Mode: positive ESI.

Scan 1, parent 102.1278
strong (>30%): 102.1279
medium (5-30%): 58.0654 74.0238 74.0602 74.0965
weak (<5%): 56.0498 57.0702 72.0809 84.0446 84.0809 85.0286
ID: Likely formula C6H15N ([M+H]+, ion C6H16N+). Class: Organonitrogen compounds. Estimated probability 0.99. It comes off at 12.0 min.
Possible structures for C6H15N [M+H]+ (probability): Triethylamine, CCN(CC)CC 57% | hexylamine, CCCCCCN 4% | none of these 39%
Annotated peaks: 57.0702: C4H9+ (C2H7N lost) | 58.0654: C3H8N+ (C3H8 lost) | 72.0809: C4H10N+ (C2H6 lost) | 74.0965: C4H12N+ (C2H4 lost) | 102.1279: precursor

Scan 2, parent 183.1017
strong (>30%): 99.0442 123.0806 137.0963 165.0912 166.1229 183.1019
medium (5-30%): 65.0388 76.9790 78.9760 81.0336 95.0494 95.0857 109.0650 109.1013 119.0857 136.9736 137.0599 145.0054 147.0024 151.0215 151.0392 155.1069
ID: Ion formula C10H15O3+; adduct and structure open. Estimated probability 1.00. It comes off at 12.1 min.
Annotated peaks: 65.0388: C5H5+ | 81.0336: C5H5O+ | 95.0494: C6H7O+ (C4H8O2 lost) | 95.0857: C7H11+ (C3H4O3 lost) | 99.0442: C5H7O2+ (C5H8O lost) | 109.0650: C7H9O+ (C3H6O2 lost) | 109.1013: C8H13+ (C2H2O3 lost) | 119.0857: C9H11+ (CH2O2 + H2O lost) | 123.0806: C8H11O+ (C2H4O2 lost) | 137.0599: C8H9O2+ (C2H6O lost) | 137.0963: C9H13O+ (CH2O2 lost) | 155.1069: C9H15O2+ (CO lost) | 165.0912: C10H13O2+ (H2O lost) | 183.1019: precursor

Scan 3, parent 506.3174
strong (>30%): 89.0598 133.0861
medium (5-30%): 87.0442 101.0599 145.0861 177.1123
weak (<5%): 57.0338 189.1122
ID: Likely formula C21H44O12 ([M+NH4]+, ion C21H48NO12+). Estimated probability 0.99. It comes off at 12.1 min.
Possible structures for C21H44O12 [M+NH4]+ (probability): OCCOCCOCCOCCOCCOCC(O)COCCOCCOCCOCCO (in silico) 6% | OCCOCCOCCOCCOCCOCCOCC(O)COCCOCCOCCO (in silico) 6% | none of these 88%
Annotated peaks: 57.0338: C3H5O+ | 87.0442: C4H7O2+ | 89.0598: C4H9O2+ | 101.0599: C5H9O2+ | 133.0861: C6H13O3+ | 145.0861: C7H13O3+ | 177.1123: C8H17O4+

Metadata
MS platform: Q Exactive HF
Preparation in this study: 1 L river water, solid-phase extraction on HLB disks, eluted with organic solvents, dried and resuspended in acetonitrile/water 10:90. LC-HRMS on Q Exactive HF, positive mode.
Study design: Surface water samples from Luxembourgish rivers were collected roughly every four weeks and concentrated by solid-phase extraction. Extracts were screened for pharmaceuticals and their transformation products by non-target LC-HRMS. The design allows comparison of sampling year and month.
Method: LC-HRMS Q Exactive HF, positive mode
Material: river surface water
Setting: river, Luxembourg monitoring
Extract: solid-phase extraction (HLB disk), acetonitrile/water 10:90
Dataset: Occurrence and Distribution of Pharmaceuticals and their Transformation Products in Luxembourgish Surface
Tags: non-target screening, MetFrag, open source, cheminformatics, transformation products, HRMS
